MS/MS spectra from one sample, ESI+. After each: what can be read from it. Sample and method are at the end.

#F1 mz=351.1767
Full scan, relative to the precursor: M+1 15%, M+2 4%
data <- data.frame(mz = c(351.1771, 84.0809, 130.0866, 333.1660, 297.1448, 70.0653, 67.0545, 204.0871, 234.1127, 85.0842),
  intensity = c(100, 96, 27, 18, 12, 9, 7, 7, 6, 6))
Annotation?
C14H27N2O8+; most likely C14H26N2O8 as [M+H]+. No structure assigned. Observed at 19.0 min. CE 53.
Annotated peaks: 67.0545 C5H7+ | 70.0653 C4H8N+ | 84.0809 C5H10N+ | 130.0866 C6H12NO2+ | 204.0871 C8H14NO5+ (loss of C6H13NO3) | 234.1127 C13H16NO3+ (loss of CH11NO5) | 297.1448 C14H21N2O5+ (loss of 3 H2O) | 333.1660 C14H25N2O7+ (loss of H2O) | 351.1771 C14H27N2O8+ precursor

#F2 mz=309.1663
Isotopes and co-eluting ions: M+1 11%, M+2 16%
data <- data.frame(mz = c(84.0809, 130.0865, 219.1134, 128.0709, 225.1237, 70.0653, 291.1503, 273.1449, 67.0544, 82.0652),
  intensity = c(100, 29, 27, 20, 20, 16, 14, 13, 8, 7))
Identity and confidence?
C12H25N2O7+; most likely C12H24N2O7 as [M+H]+. No structure assigned. Observed at 18.9 min. CE 53.
Candidates for C12H24N2O7 [M+H]+, with the chance of each: fructosyl-lysine, NC(CCCCNCC(=O)C(O)C(O)C(O)CO)C(=O)O, p=27% | NCCCCC(NCC1(O)OC(CO)C(O)C1O)C(=O)O, p=7% | NC(CCCCNCC1(O)OCC(O)C(O)C1O)C(=O)O, p=5% | NCCCCC(NCC(=O)C(O)C(O)C(O)CO)C(=O)O, p=5% | NCCCCC(NCC1(O)OCC(O)C(O)C1O)C(=O)O, p=4% | not listed, p=52%
Annotated peaks: 67.0544 C5H7+ | 70.0653 C4H8N+ | 82.0652 C5H8N+ | 84.0809 C5H10N+ | 128.0709 C6H10NO2+ (loss of C6H15NO5) | 130.0865 C6H12NO2+ (loss of C6H13NO5) | 219.1134 C12H15N2O2+ (loss of H10O5) | 225.1237 C11H17N2O3+ (loss of CH8O4) | 273.1449 C12H21N2O5+ (loss of 2 H2O)

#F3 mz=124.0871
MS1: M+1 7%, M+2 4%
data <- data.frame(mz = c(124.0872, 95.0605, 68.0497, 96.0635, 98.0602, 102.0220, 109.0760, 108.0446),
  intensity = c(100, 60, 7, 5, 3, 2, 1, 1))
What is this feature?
The ion is C6H10N3+. Observed at 19.0 min. CE 53.
Annotated peaks: 68.0497 C4H6N+ (loss of C2H4N2) | 95.0605 C5H7N2+ (loss of CH3N) | 124.0872 C6H10N3+ precursor

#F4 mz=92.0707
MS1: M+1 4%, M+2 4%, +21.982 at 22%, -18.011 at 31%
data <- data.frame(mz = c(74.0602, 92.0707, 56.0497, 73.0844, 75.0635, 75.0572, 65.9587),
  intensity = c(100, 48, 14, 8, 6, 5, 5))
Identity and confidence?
C3H10NO2+; most likely C3H9NO2 as [M+H]+. No structure assigned. Observed at 19.0 min. CE 53.
Candidates for C3H9NO2 [M+H]+, with the chance of each: Serinol, NC(CO)CO, p=44% | 3-aminopropane-1,2-diol, NCC(O)CO, p=21% | not listed, p=35%
Annotated peaks: 56.0497 C3H6N+ (loss of 2 H2O) | 74.0602 C3H8NO+ (loss of H2O) | 92.0707 C3H10NO2+ precursor

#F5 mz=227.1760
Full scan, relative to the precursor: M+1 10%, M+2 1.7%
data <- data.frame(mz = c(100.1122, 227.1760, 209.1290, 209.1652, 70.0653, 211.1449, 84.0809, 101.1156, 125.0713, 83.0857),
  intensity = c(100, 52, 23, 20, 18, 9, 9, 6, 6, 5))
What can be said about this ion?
The ion is C12H23N2O2+. Observed at 19.1 min. CE 53.
Annotated peaks: 70.0653 C4H8N+ (loss of C8H15NO2) | 83.0857 C6H11+ (loss of C6H12N2O2) | 84.0809 C5H10N+ (loss of C7H13NO2) | 100.1122 C6H14N+ (loss of C6H9NO2) | 125.0713 C6H9N2O+ (loss of C6H14O) | 209.1652 C12H21N2O+ (loss of H2O) | 211.1449 C11H19N2O2+ (loss of CH4) | 227.1760 C12H23N2O2+ precursor

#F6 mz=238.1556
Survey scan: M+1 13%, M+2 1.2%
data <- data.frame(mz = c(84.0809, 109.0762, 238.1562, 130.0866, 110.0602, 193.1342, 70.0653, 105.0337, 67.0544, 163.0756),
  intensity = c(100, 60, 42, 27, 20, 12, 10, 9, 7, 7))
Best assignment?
C12H20N3O2+; most likely C12H19N3O2 as [M+H]+. No structure assigned. Observed at 18.8 min. CE 53.
Candidates for C12H19N3O2 [M+H]+, with the chance of each: 2-amino-6-(pyridin-2-ylmethylamino)hexanoic acid, NC(CCCCNCc1ccccn1)C(=O)O, p=26% | not listed, p=74%
Annotated peaks: 67.0544 C5H7+ (loss of C7H13N3O2) | 70.0653 C4H8N+ (loss of C8H12N2O2) | 84.0809 C5H10N+ (loss of C7H10N2O2) | 105.0337 C7H5O+ (loss of C5H15N3O) | 109.0762 C6H9N2+ (loss of C6H11NO2) | 110.0602 C6H8NO+ (loss of C6H12N2O) | 130.0866 C6H12NO2+ (loss of C6H8N2) | 163.0756 C10H11O2+ (loss of C2H9N3) | 193.1342 C11H17N2O+ (loss of CH3NO) | 238.1562 C12H20N3O2+ precursor

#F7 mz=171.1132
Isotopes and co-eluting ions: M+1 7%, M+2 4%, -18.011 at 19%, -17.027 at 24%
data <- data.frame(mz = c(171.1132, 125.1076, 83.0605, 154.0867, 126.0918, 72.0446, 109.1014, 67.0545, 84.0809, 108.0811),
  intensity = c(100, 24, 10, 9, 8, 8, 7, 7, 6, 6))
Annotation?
The ion is C8H15N2O2+. Likely class: Carboxylic acids and derivatives. Observed at 19.1 min. CE 53.
Annotated peaks: 67.0545 C5H7+ (loss of C3H8N2O2) | 72.0446 C3H6NO+ (loss of C5H9NO) | 83.0605 C4H7N2+ (loss of C4H8O2) | 84.0809 C5H10N+ (loss of C3H5NO2) | 108.0811 C7H10N+ (loss of CH5NO2) | 125.1076 C7H13N2+ (loss of CH2O2) | 126.0918 C7H12NO+ (loss of CH3NO) | 154.0867 C8H12NO2+ (loss of NH3) | 171.1132 C8H15N2O2+ precursor

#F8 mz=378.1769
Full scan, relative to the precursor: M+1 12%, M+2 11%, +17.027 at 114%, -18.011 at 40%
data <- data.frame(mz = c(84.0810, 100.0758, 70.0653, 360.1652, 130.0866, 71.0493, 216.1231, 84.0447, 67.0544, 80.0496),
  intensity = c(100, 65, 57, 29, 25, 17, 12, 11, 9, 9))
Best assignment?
No confident match or formula. Observed at 18.6 min. CE 53.

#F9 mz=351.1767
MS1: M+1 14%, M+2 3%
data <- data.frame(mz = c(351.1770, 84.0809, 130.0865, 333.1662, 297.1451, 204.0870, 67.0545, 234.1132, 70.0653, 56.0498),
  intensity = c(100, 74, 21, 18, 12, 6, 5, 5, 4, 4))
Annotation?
C14H27N2O8+; most likely C14H26N2O8 as [M+H]+. No structure assigned. Observed at 19.0 min. CE 53.
Annotated peaks: 56.0498 C3H6N+ | 67.0545 C5H7+ | 70.0653 C4H8N+ | 84.0809 C5H10N+ | 130.0865 C6H12NO2+ | 204.0870 C8H14NO5+ (loss of C6H13NO3) | 234.1132 C13H16NO3+ (loss of CH11NO5) | 297.1451 C14H21N2O5+ (loss of 3 H2O) | 333.1662 C14H25N2O7+ (loss of H2O) | 351.1770 C14H27N2O8+ precursor

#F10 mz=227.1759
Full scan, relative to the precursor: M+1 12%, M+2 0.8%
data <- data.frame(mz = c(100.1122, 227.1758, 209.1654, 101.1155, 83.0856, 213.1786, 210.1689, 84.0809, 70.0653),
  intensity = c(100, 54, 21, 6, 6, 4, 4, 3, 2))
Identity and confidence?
The ion is C12H23N2O2+. Observed at 18.6 min. CE 53.
Annotated peaks: 83.0856 C6H11+ (loss of C6H12N2O2) | 100.1122 C6H14N+ (loss of C6H9NO2) | 209.1654 C12H21N2O+ (loss of H2O) | 227.1758 C12H23N2O2+ precursor

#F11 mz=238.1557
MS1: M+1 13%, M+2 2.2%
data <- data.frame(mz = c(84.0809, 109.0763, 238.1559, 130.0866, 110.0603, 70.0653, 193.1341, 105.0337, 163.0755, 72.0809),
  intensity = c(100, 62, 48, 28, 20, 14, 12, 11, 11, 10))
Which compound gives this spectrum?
C12H20N3O2+; most likely C12H19N3O2 as [M+H]+. No structure assigned. Observed at 19.0 min. CE 53.
Candidates for C12H19N3O2 [M+H]+, with the chance of each: 2-amino-6-(pyridin-2-ylmethylamino)hexanoic acid, NC(CCCCNCc1ccccn1)C(=O)O, p=26% | not listed, p=74%
Annotated peaks: 70.0653 C4H8N+ (loss of C8H12N2O2) | 72.0809 C4H10N+ (loss of C8H10N2O2) | 84.0809 C5H10N+ (loss of C7H10N2O2) | 105.0337 C7H5O+ (loss of C5H15N3O) | 109.0763 C6H9N2+ (loss of C6H11NO2) | 110.0603 C6H8NO+ (loss of C6H12N2O) | 130.0866 C6H12NO2+ (loss of C6H8N2) | 163.0755 C10H11O2+ (loss of C2H9N3) | 193.1341 C11H17N2O+ (loss of CH3NO) | 238.1559 C12H20N3O2+ precursor

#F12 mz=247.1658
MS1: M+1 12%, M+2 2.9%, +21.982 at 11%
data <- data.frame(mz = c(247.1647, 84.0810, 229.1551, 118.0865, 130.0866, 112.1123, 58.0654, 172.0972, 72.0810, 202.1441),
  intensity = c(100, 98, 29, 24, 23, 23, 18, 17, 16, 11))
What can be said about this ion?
C11H23N2O4+; most likely C11H22N2O4 as [M+H]+. No structure assigned. Observed at 18.8 min. CE 53.
Annotated peaks: 58.0654 C3H8N+ (loss of C8H15NO4) | 72.0810 C4H10N+ (loss of C7H13NO4) | 84.0810 C5H10N+ (loss of C6H13NO4) | 112.1123 C7H14N+ (loss of C4H9NO4) | 118.0865 C5H12NO2+ (loss of C6H11NO2) | 130.0866 C6H12NO2+ (loss of C5H11NO2) | 172.0972 C8H14NO3+ (loss of C3H9NO) | 202.1441 C10H20NO3+ (loss of CH3NO) | 229.1551 C11H21N2O3+ (loss of H2O) | 247.1647 C11H23N2O4+ precursor

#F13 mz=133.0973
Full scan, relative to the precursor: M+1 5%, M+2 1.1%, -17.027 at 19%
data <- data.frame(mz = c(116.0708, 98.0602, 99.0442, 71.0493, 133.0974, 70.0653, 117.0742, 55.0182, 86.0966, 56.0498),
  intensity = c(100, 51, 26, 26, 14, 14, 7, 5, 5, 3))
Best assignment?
The ion is C5H13N2O2+. Observed at 18.9 min. CE 53.
Candidates for C5H12N2O2 [M+H]+, with the chance of each: 4-amino-5-hydroxypentanamide, NC(=O)CCC(N)CO, p=18% | 5-amino-4-hydroxypentanamide, NCC(O)CCC(N)=O, p=4% | not listed, p=78%
Annotated peaks: 55.0182 C3H3O+ (loss of C2H10N2O) | 70.0653 C4H8N+ (loss of CH5NO2) | 71.0493 C4H7O+ (loss of CH6N2O) | 98.0602 C5H8NO+ (loss of H2O + NH3) | 116.0708 C5H10NO2+ (loss of NH3) | 133.0974 C5H13N2O2+ precursor

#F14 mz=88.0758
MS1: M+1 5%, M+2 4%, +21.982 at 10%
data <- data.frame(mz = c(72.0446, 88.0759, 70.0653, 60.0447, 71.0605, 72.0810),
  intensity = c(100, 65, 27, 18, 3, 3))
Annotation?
Tentative composition C4H10NO+. May be an in-source fragment. Observed at 18.7 min. CE 53.
Annotated peaks: 60.0447 C2H6NO+ (loss of C2H4) | 70.0653 C4H8N+ (loss of H2O) | 72.0446 C3H6NO+ (loss of CH4) | 88.0759 C4H10NO+ precursor

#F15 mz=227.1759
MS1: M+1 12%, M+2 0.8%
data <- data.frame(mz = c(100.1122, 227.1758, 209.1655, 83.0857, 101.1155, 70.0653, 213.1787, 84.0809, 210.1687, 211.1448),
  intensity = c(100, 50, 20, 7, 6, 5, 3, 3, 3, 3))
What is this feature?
The ion is C12H23N2O2+. Observed at 18.8 min. CE 53.
Annotated peaks: 70.0653 C4H8N+ (loss of C8H15NO2) | 83.0857 C6H11+ (loss of C6H12N2O2) | 100.1122 C6H14N+ (loss of C6H9NO2) | 209.1655 C12H21N2O+ (loss of H2O) | 227.1758 C12H23N2O2+ precursor

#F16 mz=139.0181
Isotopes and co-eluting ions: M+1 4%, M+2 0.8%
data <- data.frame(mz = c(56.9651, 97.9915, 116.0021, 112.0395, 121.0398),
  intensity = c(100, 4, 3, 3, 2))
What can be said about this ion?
Unassigned. Observed at 18.9 min. CE 53.

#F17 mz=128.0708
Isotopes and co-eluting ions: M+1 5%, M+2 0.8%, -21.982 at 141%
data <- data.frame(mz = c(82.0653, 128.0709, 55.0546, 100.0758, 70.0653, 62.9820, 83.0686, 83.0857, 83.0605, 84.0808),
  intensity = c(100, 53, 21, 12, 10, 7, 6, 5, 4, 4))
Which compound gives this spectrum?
The ion is C6H10NO2+. Observed at 19.1 min. CE 53.
Annotated peaks: 55.0546 C4H7+ (loss of C2H3NO2) | 70.0653 C4H8N+ (loss of C2H2O2) | 82.0653 C5H8N+ (loss of CH2O2) | 84.0808 C5H10N+ (loss of CO2) | 100.0758 C5H10NO+ (loss of CO) | 128.0709 C6H10NO2+ precursor

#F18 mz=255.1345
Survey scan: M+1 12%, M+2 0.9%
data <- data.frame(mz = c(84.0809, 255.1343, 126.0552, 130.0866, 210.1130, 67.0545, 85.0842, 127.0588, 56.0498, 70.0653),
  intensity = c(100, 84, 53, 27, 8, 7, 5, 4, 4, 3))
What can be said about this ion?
The ion is C12H19N2O4+. Likely class: Carboxylic acids and derivatives. Observed at 18.9 min. CE 53.
Annotated peaks: 67.0545 C5H7+ (loss of C7H12N2O4) | 84.0809 C5H10N+ (loss of C7H9NO4) | 126.0552 C6H8NO2+ (loss of C6H11NO2) | 130.0866 C6H12NO2+ (loss of C6H7NO2) | 210.1130 C11H16NO3+ (loss of CH3NO) | 255.1343 C12H19N2O4+ precursor

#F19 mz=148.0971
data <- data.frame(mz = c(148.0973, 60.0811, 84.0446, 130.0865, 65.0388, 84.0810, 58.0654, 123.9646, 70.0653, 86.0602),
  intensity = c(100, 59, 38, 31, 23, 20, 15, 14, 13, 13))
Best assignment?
The ion is C6H14NO3+. Observed at 18.8 min. CE 53.
Annotated peaks: 58.0654 C3H8N+ (loss of C3H6O3) | 60.0811 C3H10N+ (loss of C3H4O3) | 65.0388 C5H5+ (loss of CH9NO3) | 70.0653 C4H8N+ (loss of C2H6O3) | 84.0446 C4H6NO+ (loss of C2H8O2) | 84.0810 C5H10N+ (loss of CH2O2 + H2O) | 86.0602 C4H8NO+ (loss of C2H6O2) | 130.0865 C6H12NO2+ (loss of H2O) | 148.0973 C6H14NO3+ precursor

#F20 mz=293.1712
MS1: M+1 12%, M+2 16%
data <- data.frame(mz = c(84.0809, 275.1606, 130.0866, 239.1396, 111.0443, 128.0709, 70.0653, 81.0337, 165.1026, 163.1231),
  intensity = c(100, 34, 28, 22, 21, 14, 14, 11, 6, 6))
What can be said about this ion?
C12H25N2O6+; most likely C12H24N2O6 as [M+H]+. No structure assigned. Likely class: Carboxylic acids and derivatives. Observed at 18.8 min. CE 53.
Annotated peaks: 70.0653 C4H8N+ | 81.0337 C5H5O+ | 84.0809 C5H10N+ | 111.0443 C6H7O2+ (loss of C6H18N2O4) | 128.0709 C6H10NO2+ (loss of C6H15NO4) | 130.0866 C6H12NO2+ (loss of C6H13NO4) | 163.1231 C10H15N2+ (loss of C2H10O6) | 165.1026 C9H13N2O+ (loss of C3H12O5) | 239.1396 C12H19N2O3+ (loss of 3 H2O) | 275.1606 C12H23N2O5+ (loss of H2O)

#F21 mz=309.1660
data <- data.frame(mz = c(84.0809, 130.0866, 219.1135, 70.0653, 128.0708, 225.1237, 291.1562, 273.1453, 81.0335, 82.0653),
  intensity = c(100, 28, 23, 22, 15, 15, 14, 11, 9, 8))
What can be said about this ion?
C12H25N2O7+; most likely C12H24N2O7 as [M+H]+. No structure assigned. Observed at 18.8 min. CE 53.
Candidates for C12H24N2O7 [M+H]+, with the chance of each: fructosyl-lysine, NC(CCCCNCC(=O)C(O)C(O)C(O)CO)C(=O)O, p=27% | NCCCCC(NCC1(O)OC(CO)C(O)C1O)C(=O)O, p=7% | NC(CCCCNCC1(O)OCC(O)C(O)C1O)C(=O)O, p=5% | NCCCCC(NCC(=O)C(O)C(O)C(O)CO)C(=O)O, p=5% | NCCCCC(NCC1(O)OCC(O)C(O)C1O)C(=O)O, p=4% | not listed, p=52%
Annotated peaks: 70.0653 C4H8N+ | 81.0335 C5H5O+ | 82.0653 C5H8N+ | 84.0809 C5H10N+ | 128.0708 C6H10NO2+ (loss of C6H15NO5) | 130.0866 C6H12NO2+ (loss of C6H13NO5) | 219.1135 C12H15N2O2+ (loss of H10O5) | 225.1237 C11H17N2O3+ (loss of CH8O4) | 273.1453 C12H21N2O5+ (loss of 2 H2O) | 291.1562 C12H23N2O6+ (loss of H2O)

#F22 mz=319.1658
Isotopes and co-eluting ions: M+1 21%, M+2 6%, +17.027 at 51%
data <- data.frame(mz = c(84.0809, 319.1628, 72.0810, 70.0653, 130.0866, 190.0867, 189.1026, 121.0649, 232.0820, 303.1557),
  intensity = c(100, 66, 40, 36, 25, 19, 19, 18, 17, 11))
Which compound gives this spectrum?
Unknown. Observed at 19.0 min. CE 53.

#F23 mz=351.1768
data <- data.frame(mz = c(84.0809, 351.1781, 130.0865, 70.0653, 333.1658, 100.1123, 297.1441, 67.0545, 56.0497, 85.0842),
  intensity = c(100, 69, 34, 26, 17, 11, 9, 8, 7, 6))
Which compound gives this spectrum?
C14H27N2O8+; most likely C14H26N2O8 as [M+H]+. No structure assigned. Observed at 18.8 min. CE 53.
Annotated peaks: 56.0497 C3H6N+ | 67.0545 C5H7+ | 70.0653 C4H8N+ | 84.0809 C5H10N+ | 100.1123 C6H14N+ | 130.0865 C6H12NO2+ | 297.1441 C14H21N2O5+ (loss of 3 H2O) | 333.1658 C14H25N2O7+ (loss of H2O) | 351.1781 C14H27N2O8+ precursor

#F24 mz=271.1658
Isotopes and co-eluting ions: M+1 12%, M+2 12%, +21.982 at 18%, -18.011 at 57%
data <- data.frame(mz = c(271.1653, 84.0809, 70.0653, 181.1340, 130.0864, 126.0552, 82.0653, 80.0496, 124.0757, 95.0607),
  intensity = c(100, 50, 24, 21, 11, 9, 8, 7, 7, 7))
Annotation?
Tentative composition C13H23N2O4+. Observed at 18.7 min. CE 53.
Annotated peaks: 70.0653 C4H8N+ | 80.0496 C5H6N+ (loss of C8H17NO4) | 82.0653 C5H8N+ (loss of C8H15NO4) | 84.0809 C5H10N+ (loss of C8H13NO4) | 95.0607 C5H7N2+ (loss of C8H16O4) | 124.0757 C7H10NO+ (loss of C6H13NO3) | 126.0552 C6H8NO2+ (loss of C7H15NO2) | 130.0864 C6H12NO2+ (loss of C7H11NO2) | 181.1340 C10H17N2O+ (loss of C3H6O3) | 271.1653 C13H23N2O4+ precursor

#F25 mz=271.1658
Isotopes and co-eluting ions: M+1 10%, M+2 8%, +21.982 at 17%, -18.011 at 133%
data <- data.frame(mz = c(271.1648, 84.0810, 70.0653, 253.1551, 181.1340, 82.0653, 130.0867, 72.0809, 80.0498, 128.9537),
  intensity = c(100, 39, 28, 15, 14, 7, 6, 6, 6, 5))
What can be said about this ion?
Tentative composition C13H23N2O4+. Observed at 18.9 min. CE 53.
Annotated peaks: 70.0653 C4H8N+ | 72.0809 C4H10N+ (loss of C9H13NO4) | 80.0498 C5H6N+ (loss of C8H17NO4) | 82.0653 C5H8N+ (loss of C8H15NO4) | 84.0810 C5H10N+ (loss of C8H13NO4) | 130.0867 C6H12NO2+ (loss of C7H11NO2) | 181.1340 C10H17N2O+ (loss of C3H6O3) | 253.1551 C13H21N2O3+ (loss of H2O) | 271.1648 C13H23N2O4+ precursor

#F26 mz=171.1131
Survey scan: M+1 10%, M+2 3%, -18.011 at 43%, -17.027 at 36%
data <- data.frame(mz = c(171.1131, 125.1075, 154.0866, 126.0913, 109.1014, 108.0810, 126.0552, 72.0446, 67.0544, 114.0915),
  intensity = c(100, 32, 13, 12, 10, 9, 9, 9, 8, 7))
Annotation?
The ion is C8H15N2O2+. Observed at 18.7 min. CE 53.
Annotated peaks: 67.0544 C5H7+ (loss of C3H8N2O2) | 72.0446 C3H6NO+ (loss of C5H9NO) | 108.0810 C7H10N+ (loss of CH5NO2) | 114.0915 C6H12NO+ (loss of C2H3NO) | 125.1075 C7H13N2+ (loss of CH2O2) | 126.0552 C6H8NO2+ (loss of C2H7N) | 126.0913 C7H12NO+ (loss of CH3NO) | 154.0866 C8H12NO2+ (loss of NH3) | 171.1131 C8H15N2O2+ precursor

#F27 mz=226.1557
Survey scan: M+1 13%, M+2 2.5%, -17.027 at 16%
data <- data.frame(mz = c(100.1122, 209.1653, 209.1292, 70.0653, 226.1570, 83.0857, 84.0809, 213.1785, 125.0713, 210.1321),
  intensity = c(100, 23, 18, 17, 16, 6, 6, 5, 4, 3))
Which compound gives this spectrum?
Tentative composition C11H20N3O2+. Observed at 19.0 min. CE 53.
Annotated peaks: 70.0653 C4H8N+ (loss of C7H12N2O2) | 83.0857 C6H11+ (loss of C5H9N3O2) | 84.0809 C5H10N+ (loss of C6H10N2O2) | 100.1122 C6H14N+ (loss of C5H6N2O2) | 125.0713 C6H9N2O+ (loss of C5H11NO) | 209.1292 C11H17N2O2+ (loss of NH3) | 226.1570 C11H20N3O2+ precursor

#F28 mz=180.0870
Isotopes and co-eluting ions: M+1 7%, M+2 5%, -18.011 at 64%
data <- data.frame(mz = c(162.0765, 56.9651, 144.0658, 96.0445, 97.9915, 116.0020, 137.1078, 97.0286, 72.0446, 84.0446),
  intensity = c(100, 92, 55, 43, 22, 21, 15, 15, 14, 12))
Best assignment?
C6H14NO5+; most likely C6H13NO5 as [M+H]+. No structure assigned. Observed at 18.8 min. CE 53.
Candidates for C6H13NO5 [M+H]+, with the chance of each: Glucosamine, NC1C(O)OC(CO)C(O)C1O, p=7% | 3-amino-3-deoxy-glucopyranose, NC1C(O)C(O)OC(CO)C1O, p=7% | 6-iminohexane-1,2,3,4,5-pentol, N=CC(O)C(O)C(O)C(O)CO, p=7% | 2-amino-3,4,5,6-tetrahydroxyhexanal, NC(C=O)C(O)C(O)C(O)CO, p=5% | not listed, p=74%
Annotated peaks: 72.0446 C3H6NO+ (loss of C3H8O4) | 84.0446 C4H6NO+ (loss of C2H8O4) | 96.0445 C5H6NO+ (loss of CH8O4) | 97.0286 C5H5O2+ (loss of CH9NO3) | 144.0658 C6H10NO3+ (loss of 2 H2O) | 162.0765 C6H12NO4+ (loss of H2O)

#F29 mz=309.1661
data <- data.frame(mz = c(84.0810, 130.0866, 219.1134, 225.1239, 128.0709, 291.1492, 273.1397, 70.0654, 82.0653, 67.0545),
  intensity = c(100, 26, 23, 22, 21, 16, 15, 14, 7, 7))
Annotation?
[M+H]+ of C12H24N2O7. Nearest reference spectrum fructosyl-lysine, NC(CCCCNCC(=O)C(O)C(O)C(O)CO)C(=O)O; the fit is partial, so an isomer is as likely. Observed at 19.0 min. CE 53.
Annotated peaks: 67.0545 C5H7+ | 70.0654 C4H8N+ | 82.0653 C5H8N+ | 84.0810 C5H10N+ | 128.0709 C6H10NO2+ (loss of C6H15NO5) | 130.0866 C6H12NO2+ (loss of C6H13NO5) | 225.1239 C11H17N2O3+ (loss of CH8O4)

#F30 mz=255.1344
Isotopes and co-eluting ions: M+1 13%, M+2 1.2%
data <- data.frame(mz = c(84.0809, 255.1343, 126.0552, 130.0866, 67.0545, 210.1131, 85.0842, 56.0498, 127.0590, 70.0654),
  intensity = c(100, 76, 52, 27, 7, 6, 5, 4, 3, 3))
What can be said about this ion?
The ion is C12H19N2O4+. Observed at 18.7 min. CE 53.
Annotated peaks: 56.0498 C3H6N+ (loss of C9H13NO4) | 67.0545 C5H7+ (loss of C7H12N2O4) | 84.0809 C5H10N+ (loss of C7H9NO4) | 126.0552 C6H8NO2+ (loss of C6H11NO2) | 130.0866 C6H12NO2+ (loss of C6H7NO2) | 210.1131 C11H16NO3+ (loss of CH3NO) | 255.1343 C12H19N2O4+ precursor

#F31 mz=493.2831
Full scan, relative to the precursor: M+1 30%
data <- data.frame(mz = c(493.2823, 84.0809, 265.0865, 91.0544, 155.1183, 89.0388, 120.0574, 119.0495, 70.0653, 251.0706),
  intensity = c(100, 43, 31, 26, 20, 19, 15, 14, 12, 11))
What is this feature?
C28H37N4O4+; most likely C28H36N4O4 as [M+H]+. No structure assigned. Observed at 18.9 min. CE 53.
Candidates for C28H36N4O4 [M+H]+, with the chance of each: O=C1C2c3cc(ccc3OC2c2ccc(O)cc2)C2CC(O)=NCCCN1CCCCNCCCN2, p=10% | O=C1CC2NCCCNCCCCN(CCCN1)C(=O)C=Cc1ccc(O)c(c1)Oc1ccc2cc1, p=4% | not listed, p=86%
Annotated peaks: 70.0653 C4H8N+ | 84.0809 C5H10N+ | 89.0388 C7H5+ | 91.0544 C7H7+ | 119.0495 C8H7O+ | 120.0574 C8H8O+• | 155.1183 C8H15N2O+ | 251.0706 C16H11O3+ | 265.0865 C17H13O3+ | 493.2823 C28H37N4O4+ precursor

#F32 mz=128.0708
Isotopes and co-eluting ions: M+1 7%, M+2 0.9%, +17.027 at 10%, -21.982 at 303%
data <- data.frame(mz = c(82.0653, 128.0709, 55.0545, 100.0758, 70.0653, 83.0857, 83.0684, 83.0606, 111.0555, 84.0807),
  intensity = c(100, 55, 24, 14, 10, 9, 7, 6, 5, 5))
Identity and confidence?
The ion is C6H10NO2+. Observed at 18.7 min. CE 53.
Annotated peaks: 55.0545 C4H7+ (loss of C2H3NO2) | 70.0653 C4H8N+ (loss of C2H2O2) | 82.0653 C5H8N+ (loss of CH2O2) | 84.0807 C5H10N+ (loss of CO2) | 100.0758 C5H10NO+ (loss of CO) | 128.0709 C6H10NO2+ precursor

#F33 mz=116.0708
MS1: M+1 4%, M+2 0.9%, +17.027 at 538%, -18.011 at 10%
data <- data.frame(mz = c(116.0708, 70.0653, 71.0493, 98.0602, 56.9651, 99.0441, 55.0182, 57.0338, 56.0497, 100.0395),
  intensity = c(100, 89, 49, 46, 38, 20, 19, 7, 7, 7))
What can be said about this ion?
The ion is C5H10NO2+. Observed at 19.0 min. CE 53.
Annotated peaks: 55.0182 C3H3O+ (loss of C2H7NO) | 56.0497 C3H6N+ (loss of C2H4O2) | 57.0338 C3H5O+ (loss of C2H5NO) | 70.0653 C4H8N+ (loss of CH2O2) | 71.0493 C4H7O+ (loss of CH3NO) | 98.0602 C5H8NO+ (loss of H2O) | 99.0441 C5H7O2+ (loss of NH3) | 100.0395 C4H6NO2+ (loss of CH4) | 116.0708 C5H10NO2+ precursor

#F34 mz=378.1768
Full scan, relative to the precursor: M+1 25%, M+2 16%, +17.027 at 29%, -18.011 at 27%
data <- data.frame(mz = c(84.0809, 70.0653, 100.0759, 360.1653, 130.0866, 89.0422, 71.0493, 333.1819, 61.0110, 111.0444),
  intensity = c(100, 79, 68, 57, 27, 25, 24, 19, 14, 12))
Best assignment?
No annotation. Observed at 18.9 min. CE 53.

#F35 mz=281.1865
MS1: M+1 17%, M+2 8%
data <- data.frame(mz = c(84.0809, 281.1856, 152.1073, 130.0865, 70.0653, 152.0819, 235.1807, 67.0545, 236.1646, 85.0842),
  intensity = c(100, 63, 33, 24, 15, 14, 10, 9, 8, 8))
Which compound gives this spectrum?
The ion is C15H25N2O3+. Observed at 18.9 min. CE 53.
Annotated peaks: 67.0545 C5H7+ | 70.0653 C4H8N+ | 84.0809 C5H10N+ (loss of C10H15NO3) | 130.0865 C6H12NO2+ (loss of C9H13NO) | 152.1073 C9H14NO+ (loss of C6H11NO2) | 235.1807 C14H23N2O+ (loss of CH2O2) | 236.1646 C14H22NO2+ (loss of CH3NO) | 281.1856 C15H25N2O3+ precursor

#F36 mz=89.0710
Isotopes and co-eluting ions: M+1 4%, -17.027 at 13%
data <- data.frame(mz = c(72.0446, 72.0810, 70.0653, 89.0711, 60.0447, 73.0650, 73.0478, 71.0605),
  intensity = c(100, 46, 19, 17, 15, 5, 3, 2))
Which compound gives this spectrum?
C3H9N2O+; most likely C3H8N2O as [M+H]+. No structure assigned. Observed at 18.9 min. CE 53.
Candidates for C3H8N2O [M+H]+, with the chance of each: beta-alaninamide, NCCC(N)=O, p=19% | not listed, p=81%
Annotated peaks: 60.0447 C2H6NO+ (loss of CH3N) | 72.0446 C3H6NO+ (loss of NH3) | 89.0711 C3H9N2O+ precursor

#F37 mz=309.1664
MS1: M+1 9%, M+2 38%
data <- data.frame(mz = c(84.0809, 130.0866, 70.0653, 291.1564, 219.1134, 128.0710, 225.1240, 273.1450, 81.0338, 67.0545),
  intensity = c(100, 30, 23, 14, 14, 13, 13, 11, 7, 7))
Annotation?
C12H25N2O7+; most likely C12H24N2O7 as [M+H]+. No structure assigned. Observed at 18.7 min. CE 53.
Candidates for C12H24N2O7 [M+H]+, with the chance of each: fructosyl-lysine, NC(CCCCNCC(=O)C(O)C(O)C(O)CO)C(=O)O, p=28% | NCCCCC(NCC1(O)OC(CO)C(O)C1O)C(=O)O, p=7% | NC(CCCCNCC1(O)OCC(O)C(O)C1O)C(=O)O, p=5% | NCCCCC(NCC(=O)C(O)C(O)C(O)CO)C(=O)O, p=5% | NCCCCC(NCC1(O)OCC(O)C(O)C1O)C(=O)O, p=4% | not listed, p=51%
Annotated peaks: 67.0545 C5H7+ | 70.0653 C4H8N+ | 81.0338 C5H5O+ | 84.0809 C5H10N+ | 128.0710 C6H10NO2+ (loss of C6H15NO5) | 130.0866 C6H12NO2+ (loss of C6H13NO5) | 219.1134 C12H15N2O2+ (loss of H10O5) | 225.1240 C11H17N2O3+ (loss of CH8O4) | 273.1450 C12H21N2O5+ (loss of 2 H2O) | 291.1564 C12H23N2O6+ (loss of H2O)

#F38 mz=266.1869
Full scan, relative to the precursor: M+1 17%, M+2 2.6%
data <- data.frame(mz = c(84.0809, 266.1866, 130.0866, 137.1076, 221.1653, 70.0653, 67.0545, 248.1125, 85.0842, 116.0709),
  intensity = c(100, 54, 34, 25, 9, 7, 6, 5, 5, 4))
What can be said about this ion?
The ion is C14H24N3O2+. Observed at 19.1 min. CE 53.
Annotated peaks: 67.0545 C5H7+ (loss of C9H17N3O2) | 70.0653 C4H8N+ (loss of C10H16N2O2) | 84.0809 C5H10N+ (loss of C9H14N2O2) | 130.0866 C6H12NO2+ (loss of C8H12N2) | 137.1076 C8H13N2+ (loss of C6H11NO2) | 221.1653 C13H21N2O+ (loss of CH3NO) | 266.1866 C14H24N3O2+ precursor

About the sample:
Study organism: Mus musculus
Acquired on: Thermo Q Exactive Orbitrap
Study design: Germ-free NOD mice were colonized with stool microbiota from human trial participants who did or did not respond to short-chain fatty acid biotherapy. Stool metabolomes of the pups were compared between mice receiving responder and non-responder microbiota.
Run details: material: Feces; chromatography: HILIC; Merck SeQuant ZIC-pHILIC (150 x 2.1mm,5um)
Dataset: Human to mouse microbiota transfer model demonstrates disease-modifying effects of the short-chain fatty acid biotherapy modified microbiota
